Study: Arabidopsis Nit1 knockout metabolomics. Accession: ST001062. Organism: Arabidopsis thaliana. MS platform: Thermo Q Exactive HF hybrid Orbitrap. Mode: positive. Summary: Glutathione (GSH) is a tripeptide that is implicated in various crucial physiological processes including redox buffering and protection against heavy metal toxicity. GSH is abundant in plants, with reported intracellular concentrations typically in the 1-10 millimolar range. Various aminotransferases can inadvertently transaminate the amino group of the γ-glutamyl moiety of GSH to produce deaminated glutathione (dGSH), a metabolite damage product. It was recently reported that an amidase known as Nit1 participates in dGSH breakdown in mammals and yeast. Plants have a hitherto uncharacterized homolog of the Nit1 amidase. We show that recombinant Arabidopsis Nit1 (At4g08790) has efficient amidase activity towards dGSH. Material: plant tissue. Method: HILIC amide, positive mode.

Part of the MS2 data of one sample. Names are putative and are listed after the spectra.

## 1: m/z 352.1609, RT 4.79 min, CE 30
strong (>30%): 95.049 [C6H7O+] 155.070 [C8H11O3+ (C6H15NO6 lost)]
medium (5-30%): 67.055 [C5H7+] 123.044 [C7H7O2+]
## 2: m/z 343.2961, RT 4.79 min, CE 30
strong (>30%): 240.232 [C15H30NO+ (C4H9NO2 lost)]
## 3: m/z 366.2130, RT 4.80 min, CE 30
strong (>30%): 69.070 [C5H9+] 97.065 [C6H9O+]
medium (5-30%): 71.049 [C4H7O+] 81.070 [C6H9+] 85.029 [C4H5O2+] 107.086 [C8H11+] 109.101 [C8H13+] 121.101 [C9H13+] 123.117 [C9H15+] 127.039 [C6H7O3+] 139.112 [C9H15O+] 145.050 [C6H9O4+] 151.112 [C10H15O+] 169.123 [C10H17O2+ (C6H15NO6 lost)]
weak (<5%): 133.101 [C10H13+]
## 4: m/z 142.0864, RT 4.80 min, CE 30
strong (>30%): 96.081 [C6H10N+ (CH2O2 lost)] 142.087 [C7H12NO2+ (precursor)]
medium (5-30%): 68.050 [C4H6N+ (C3H6O2 lost)]
weak (<5%): 114.055 [C5H8NO2+ (C2H4 lost)]
## 5: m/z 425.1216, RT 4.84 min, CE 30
strong (>30%): 425.121 [C18H26KO9+ (precursor)]
medium (5-30%): 263.068 [C12H16KO4+ (C6H10O5 lost)]
weak (<5%): 100.112
## 6: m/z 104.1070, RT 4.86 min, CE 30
strong (>30%): 104.107 [C5H14NO+ (precursor)]
medium (5-30%): 60.081 [C3H10N+ protonated trimethylamine]
weak (<5%): 58.065 [C3H8N+ dimethyliminium]
## 7: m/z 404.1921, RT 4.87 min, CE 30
strong (>30%): 99.044 [C5H7O2+] 133.101 [C10H13+] 161.096 [C11H13O+] 179.107 [C11H15O2+] 225.112 [C12H17O4+ (C6H13NO5 lost)]
medium (5-30%): 81.070 [C6H9+] 85.029 [C4H5O2+] 93.070 [C7H9+] 97.029 [C5H5O2+] 105.070 [C8H9+] 107.086 [C8H11+] 111.081 [C7H11O+] 151.112 [C10H15O+] 163.112 [C11H15O+] 189.091 [C12H13O2+] 207.102 [C12H15O3+ (C6H15NO6 lost)]
weak (<5%): 71.050 [C4H7O+] 137.060 [C8H9O2+]
## 8: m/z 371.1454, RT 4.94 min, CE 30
strong (>30%): 146.060 [C9H8NO+] 174.055 [C10H8NO2+ (C6H15NO6 lost)] 192.066 [C10H10NO3+ (C6H13NO5 lost)]

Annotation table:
1 (352.1609): The ion is C14H26NO9+.
2 (343.2961): The ion is C19H39N2O3+.
3 (366.2130): C16H32NO8+; most likely C16H28O8 as [M+NH4]+. No structure assigned.
4 (142.0864): The ion is C7H12NO2+. Likely class: Carboxylic acids and derivatives.
5 (425.1216): C18H26KO9+; most likely C18H26O9 as [M+K]+. No structure assigned. Another ion of the same compound would help confirm this.
6 (104.1070): C5H14NO, seen as [M]+; assigned to Choline, C[N+](C)(C)CCO. Likely class: Organonitrogen compounds.
Possible structures for C5H14NO [M]+ (probability): Choline, C[N+](C)(C)CCO (93%); something else (7%)
7 (404.1921): C18H30NO9+; most likely C18H26O9 as [M+NH4]+. No structure assigned.
8 (371.1454): C16H23N2O8+; most likely C16H19NO8 as [M+NH4]+. No structure assigned.
Possible structures for C16H19NO8 [M+NH4]+ (probability): 2-oxindole-3-acetyl-glucose, O=C(CC1C(=O)Nc2ccccc21)OC1OC(CO)C(O)C(O)C1O (35%); O=C(O)Cc1cn(OC2OC(CO)C(O)C(O)C2O)c2ccccc12 (3%); O=C(O)CC1C(=O)N(C2OC(CO)C(O)C(O)C2O)c2ccccc21 (3%); something else (59%)
